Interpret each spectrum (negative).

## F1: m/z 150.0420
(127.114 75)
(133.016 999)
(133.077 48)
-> The ion is C5H4N5O-. Possibly formed in the source. RT 66 s. Collision energy 20.

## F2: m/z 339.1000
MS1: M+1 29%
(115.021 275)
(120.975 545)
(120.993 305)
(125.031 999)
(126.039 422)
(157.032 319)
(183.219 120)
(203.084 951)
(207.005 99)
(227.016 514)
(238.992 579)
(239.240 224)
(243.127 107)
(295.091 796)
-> Unknown. RT 73 s. Collision energy 20.

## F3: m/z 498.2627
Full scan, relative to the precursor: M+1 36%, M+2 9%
(117.045 374)
(196.040 289)
(202.991 381)
(214.048 219) <C5H13NO6P->
(257.228 520)
(257.998 254)
(301.218 999)
(322.987 181)
(324.006 208)
(372.993 339)
(409.982 185)
(431.026 186)
(479.333 178)
(488.897 174)
-> Lipid: LPE 20:5 (C25H42NO7P, [M-H]-). The chain is known only by its carbons and double bonds. RT 217 s. Collision energy 20.

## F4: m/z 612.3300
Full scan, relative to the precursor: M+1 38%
(222.123 75)
(224.070 97) <C7H15NO5P->
(242.083 232)
(271.224 80)
(283.243 561)
(284.244 127)
(327.232 999) <C22H31O2->
(328.233 164)
(376.010 75)
(384.065 98)
(410.963 85)
(440.184 76) <C21H31NO7P->
(552.311 703)
(553.310 78)
-> Level 3: LPC 22:6 | C30H50NO7P | [M+HCOO]-. Double-bond position and branching are not determined. RT 242 s. Collision energy 20.

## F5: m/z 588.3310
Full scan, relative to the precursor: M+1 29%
(126.997 70)
(181.896 42)
(242.081 117) <C14H12NO3->
(302.776 94)
(303.233 999) <C20H31O2->
(304.231 144)
(334.020 84)
(368.970 57)
(371.186 36)
(426.692 34)
(440.010 95)
(528.185 36)
(528.308 515) <C27H47NO7P- (C2H4O2 lost)>
(529.321 113)
-> lysophosphatidylcholine; LPC 20:4; C28H50NO7P; [M+HCOO]-. Double-bond position and branching are not determined. RT 244 s. Collision energy 20.

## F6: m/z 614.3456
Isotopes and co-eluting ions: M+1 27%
(123.004 62)
(125.005 64)
(226.993 81)
(254.991 100) <C6H8O9P->
(284.243 76)
(285.258 289) <C21H33->
(329.249 999) <C22H33O2->
(330.253 53)
(362.983 88)
(515.999 102)
(529.977 73)
(553.303 85)
(554.323 146) <C29H49NO7P- (C2H4O2 lost)>
(594.126 94)
-> Fragments are those of a lysophosphatidylcholine. Mass fits LPC 22:5, C30H52NO7P, as [M+HCOO]-. RT 250 s. Collision energy 20.

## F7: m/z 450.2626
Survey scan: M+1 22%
(140.011 66) <C2H7NO4P->
(214.049 73)
(247.983 55)
(253.217 999) <C16H29O2->
(254.221 36)
(306.976 41)
-> Lipid: LPE 16:1 (C21H42NO7P, [M-H]-). RT 254 s. Collision energy 20.

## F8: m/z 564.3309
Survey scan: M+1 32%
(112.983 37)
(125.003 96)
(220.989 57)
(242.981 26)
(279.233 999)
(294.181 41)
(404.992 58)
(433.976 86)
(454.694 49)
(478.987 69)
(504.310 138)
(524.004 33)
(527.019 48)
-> Fragments are those of a lysophosphatidylcholine. Mass fits LPC 18:2, C26H50NO7P, as [M+HCOO]-. The chain is known only by its carbons and double bonds. RT 254 s. Collision energy 20.

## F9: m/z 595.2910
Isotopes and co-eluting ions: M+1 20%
(115.000 128)
(152.996 444) <C3H6O5P->
(229.027 161)
(241.010 210)
(252.978 140)
(279.231 999) <C18H31O2->
(280.238 201)
(305.002 144)
(315.045 142)
(338.983 123)
(342.984 100)
(346.996 96)
(350.982 236)
(392.987 133)
-> Level 3: LPI 18:2 | C27H49O12P | [M-H]-. The chain is known only by its carbons and double bonds. RT 257 s. Collision energy 40.

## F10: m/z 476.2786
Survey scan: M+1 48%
(150.040 52)
(196.036 119)
(207.176 115)
(214.054 67)
(215.093 32)
(279.233 999) <C18H31O2->
(291.063 69) <C11H16O7P->
(293.007 84)
(376.997 67)
(437.017 97)
-> Lipid: LPE 18:2 (C23H44NO7P, [M-H]-). The chain is known only by its carbons and double bonds. RT 259 s. Collision energy 20.

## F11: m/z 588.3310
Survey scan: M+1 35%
(112.984 172)
(168.986 174)
(224.067 159)
(259.250 137)
(303.232 999) <C20H31O2->
(328.975 144)
(341.978 186)
(346.002 78)
(358.993 108)
(381.012 71)
(389.021 129)
(433.015 83)
(528.311 589)
(529.314 163)
-> lysophosphatidylcholine; LPC 20:4; C28H50NO7P; [M+HCOO]-. RT 268 s. Collision energy 20.

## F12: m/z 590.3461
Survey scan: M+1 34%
(176.074 50)
(242.076 105)
(304.238 59)
(305.249 999)
(326.987 52)
(328.031 105)
(359.042 52)
(381.001 81)
(422.996 60)
(433.080 52)
(486.990 44)
(506.998 47)
(530.324 303) <C27H49NO7P- (C2H4O2 lost)>
(587.012 44)
-> Level 3: LPC 20:3 | C28H52NO7P | [M+HCOO]-. RT 270 s. Collision energy 20.

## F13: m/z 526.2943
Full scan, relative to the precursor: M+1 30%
(134.976 58)
(179.178 48)
(196.035 37)
(214.048 69) <C5H13NO6P->
(233.150 24)
(241.217 132) <C15H29O2->
(242.212 22)
(285.261 50)
(329.249 999)
(465.237 41)
-> LPE 22:5, C27H46NO7P, [M-H]-; lysophosphatidylethanolamine by its class-specific fragments. The chain is known only by its carbons and double bonds. RT 273 s. Collision energy 20.

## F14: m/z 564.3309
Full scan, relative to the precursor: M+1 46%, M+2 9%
(113.056 51)
(155.011 48) <C3H8O5P->
(242.079 71) <C7H17NO6P->
(250.995 43) <C7H8O8P->
(267.007 41)
(279.231 999)
(280.230 45)
(380.978 89)
(401.017 22)
(413.027 51)
(424.046 42)
(459.963 75)
(484.015 66)
(504.306 376)
-> Fragments are those of a lysophosphatidylcholine. Mass fits LPC 18:2, C26H50NO7P, as [M+HCOO]-. RT 279 s. Collision energy 20.

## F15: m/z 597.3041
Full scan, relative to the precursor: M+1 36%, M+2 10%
(127.110 84)
(152.995 411) <C3H6O5P->
(220.990 93)
(237.118 113)
(241.010 366)
(252.990 73) <C10H6O6P->
(266.982 67)
(281.247 999) <C18H33O2->
(282.249 55)
(310.035 93)
(315.052 74)
(366.995 85)
(370.988 71)
(452.987 63)
-> Level 3: LPI 18:1 | C27H51O12P | [M-H]-. RT 284 s. Collision energy 40.

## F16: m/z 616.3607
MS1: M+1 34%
(156.017 56)
(212.984 57)
(243.085 104)
(305.244 56)
(331.263 999) <C22H35O2->
(332.270 78)
(339.995 59)
(351.319 66)
(432.988 60)
(452.000 68)
(511.997 66)
(556.340 308) <C29H51NO7P- (C2H4O2 lost)>
(556.943 109)
(570.369 64)
-> lysophosphatidylcholine; LPC 22:4; C30H54NO7P; [M+HCOO]-. Double-bond position and branching are not determined. RT 292 s. Collision energy 20.

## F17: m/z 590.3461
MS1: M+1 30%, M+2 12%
(224.026 33)
(224.067 86)
(242.079 64) <C7H17NO6P->
(305.246 999)
(306.196 31)
(306.249 64)
(348.989 106)
(355.985 67)
(406.703 36)
(409.983 36)
(498.931 35)
(530.325 923) <C27H49NO7P- (C2H4O2 lost)>
(530.391 25)
(531.323 46)
-> [M+HCOO]- of LPC 20:3, C28H52NO7P (rule-based lipid annotation). RT 295 s. Collision energy 20.

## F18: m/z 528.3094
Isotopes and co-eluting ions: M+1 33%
(141.013 38)
(196.038 65) <C5H11NO5P->
(214.048 75) <C5H13NO6P->
(276.991 26)
(287.273 49) <C21H35->
(288.283 22)
(331.264 999) <C22H35O2->
(332.262 79)
(528.314 56) <precursor>
-> LPE 22:4, C27H48NO7P, [M-H]-; lysophosphatidylethanolamine by its class-specific fragments. RT 296 s. Collision energy 20.

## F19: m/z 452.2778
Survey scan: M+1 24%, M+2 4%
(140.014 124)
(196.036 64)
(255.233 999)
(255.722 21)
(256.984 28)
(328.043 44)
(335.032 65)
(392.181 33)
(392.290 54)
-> Fragments are those of a lysophosphatidylethanolamine. Mass fits LPE 16:0, C21H44NO7P, as [M-H]-. The spectrum gives chain length, not branching or attachment site. RT 303 s. Collision energy 20.

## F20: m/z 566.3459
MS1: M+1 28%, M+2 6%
(224.071 49) <C14H10NO2->
(281.248 999) <C18H33O2->
(282.250 44)
(506.325 580) <C25H49NO7P- (C2H4O2 lost)>
(507.325 31)
-> lysophosphatidylcholine; LPC 18:1; C26H52NO7P; [M+HCOO]-. RT 309 s. Collision energy 20.

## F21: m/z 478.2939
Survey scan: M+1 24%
(140.011 47) <C2H7NO4P->
(196.039 36)
(281.249 999)
(281.312 29)
(282.249 38)
(302.067 29)
(418.311 61)
(478.299 28)
-> Fragments are those of a lysophosphatidylethanolamine. Mass fits LPE 18:1, C23H46NO7P, as [M-H]-. RT 320 s. Collision energy 20.

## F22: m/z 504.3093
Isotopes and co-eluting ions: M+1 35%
(185.080 67)
(205.010 56)
(214.048 52) <C5H13NO6P->
(300.003 25)
(307.264 999) <C20H35O2->
(308.043 21)
(308.263 52)
(423.998 56)
(458.284 74)
(487.027 49)
(504.310 45) <precursor>
-> Lipid: LPE 20:2 (C25H48NO7P, [M-H]-). RT 329 s. Collision energy 20.

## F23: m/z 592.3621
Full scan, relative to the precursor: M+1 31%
(224.067 42)
(242.081 81) <C14H12NO3->
(275.193 26)
(307.264 999) <C20H35O2->
(308.269 37)
(335.013 77)
(335.993 43)
(365.017 42)
(436.279 36)
(532.343 682)
(533.346 123)
(550.988 23)
-> LPC 20:2, C28H54NO7P, [M+HCOO]-; lysophosphatidylcholine by its class-specific fragments. RT 337 s. Collision energy 20.

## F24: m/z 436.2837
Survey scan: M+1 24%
(140.012 428)
(196.038 625) <C5H11NO5P->
(239.238 490)
(240.236 60)
(375.230 303) <C19H36O5P- (C2H7NO lost)>
(436.284 999) <precursor>
-> The ion is C21H43NO6P-. Class: Glycerophospholipids. RT 340 s. Collision energy 20.

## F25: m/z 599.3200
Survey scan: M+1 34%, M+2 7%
(152.993 164)
(241.012 177) <C6H10O8P->
(259.024 11)
(283.264 298) <C18H35O2->
(284.800 16)
(315.049 93) <C9H16O10P->
(357.050 15)
(419.245 7)
(419.264 17) <C21H39O8->
(420.263 27)
(454.002 30)
(593.152 8)
(599.320 999) <precursor>
-> LPI 18:0, C27H53O12P, [M-H]-; lysophosphatidylinositol by its class-specific fragments. RT 340 s. Collision energy 20.

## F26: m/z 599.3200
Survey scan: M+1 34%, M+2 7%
(152.996 338) <C3H6O5P->
(153.129 27)
(240.984 48)
(241.011 486) <C6H10O8P->
(271.006 56) <C3H12O12P->
(283.264 999) <C18H35O2->
(315.045 34)
(406.989 22)
-> Lipid: LPI 18:0 (C27H53O12P, [M-H]-). RT 341 s. Collision energy 40.

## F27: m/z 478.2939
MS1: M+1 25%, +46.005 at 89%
(168.990 64) <C3H6O6P->
(196.041 43)
(214.047 29)
(250.022 24)
(281.249 999) <C18H33O2->
(281.297 35)
(312.987 46)
(374.988 61)
(418.310 48)
-> LPE 18:1, C23H46NO7P, [M-H]-; lysophosphatidylethanolamine by its class-specific fragments. RT 345 s. Collision energy 20.

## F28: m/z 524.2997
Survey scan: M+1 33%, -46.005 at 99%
(132.987 60)
(152.995 999) <C3H6O5P->
(168.043 58) <C4H11NO4P->
(224.068 70) <C7H15NO5P->
(239.235 58)
(320.001 45)
(321.988 46)
(361.002 28)
(430.868 38)
(437.267 412) <C21H42O7P- (C3H5NO2 lost)>
(438.253 20)
(444.258 35)
(464.314 216)
(507.038 54)
-> The ion is C24H47NO9P-. RT 346 s. Collision energy 20.

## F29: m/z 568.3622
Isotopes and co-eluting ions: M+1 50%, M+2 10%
(212.995 39)
(242.083 82)
(261.998 34)
(283.264 999) <C18H35O2->
(284.265 160)
(307.254 36)
(340.984 37)
(342.977 38)
(354.992 31)
(376.021 37)
(390.977 59)
(508.343 241)
(509.347 35)
(531.018 38)
-> Lipid LPC 18:0 (C26H54NO7P, [M+HCOO]-); chains and positions are not fixed. RT 350 s. Collision energy 20.

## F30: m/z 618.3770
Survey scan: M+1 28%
(133.051 154) <C5H9O4->
(157.085 134)
(168.043 109) <C4H11NO4P->
(249.013 110)
(255.003 128)
(294.178 146)
(294.980 101)
(333.280 999) <C22H37O2->
(393.015 122)
(397.008 166)
(414.977 183)
(455.985 130)
(478.286 155)
(558.355 934) <C29H53NO7P- (C2H4O2 lost)>
-> Fragments are those of a lysophosphatidylcholine. Mass fits LPC 22:3, C30H56NO7P, as [M+HCOO]-. RT 351 s. Collision energy 20.

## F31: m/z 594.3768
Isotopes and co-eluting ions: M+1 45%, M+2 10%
(112.980 40)
(173.006 51)
(289.037 59)
(309.278 999)
(310.281 48)
(320.997 42)
(370.987 44)
(379.283 47) <C23H39O4->
(406.379 42)
(414.980 37)
(424.986 37)
(449.046 45)
(534.353 115)
(535.364 36)
-> [M+HCOO]- of LPC 20:1, C28H56NO7P (rule-based lipid annotation). RT 364 s. Collision energy 20.

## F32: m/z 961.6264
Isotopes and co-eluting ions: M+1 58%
(259.000 21)
(283.262 152)
(415.031 27)
(439.719 21)
(480.307 999) <C23H47NO7P->
(481.314 67)
(863.058 20)
(878.057 22)
-> The ion is C46H95N2O14P2-. RT 384 s. Collision energy 20.

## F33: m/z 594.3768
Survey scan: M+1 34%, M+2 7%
(100.135 27)
(105.018 81) <C3H5O4->
(112.003 55) <C4H2NO3->
(152.992 64)
(173.109 21)
(224.069 45) <C7H15NO5P->
(242.071 60)
(309.279 999) <C20H37O2->
(349.988 44)
(411.841 34)
(450.017 28)
(528.011 37)
(534.354 489) <C27H53NO7P- (C2H4O2 lost)>
(535.329 38)
-> Level 3: LPC 20:1 | C28H56NO7P | [M+HCOO]-. The chain is known only by its carbons and double bonds. RT 388 s. Collision energy 20.

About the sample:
Instrument: Agilent 6560 Ion Mobility
Sample: run type: pooled QC; method: negative mode, DDA, reversed phase lipidomics; chromatography: Reversed phase; Thermo Hypersil GOLD aQ (100 x 2.1mm,1.9um); material: Kidney
Title: Hypertonic stress promotes intracellular lipid accumulation via glutamine anaplerosis
Repository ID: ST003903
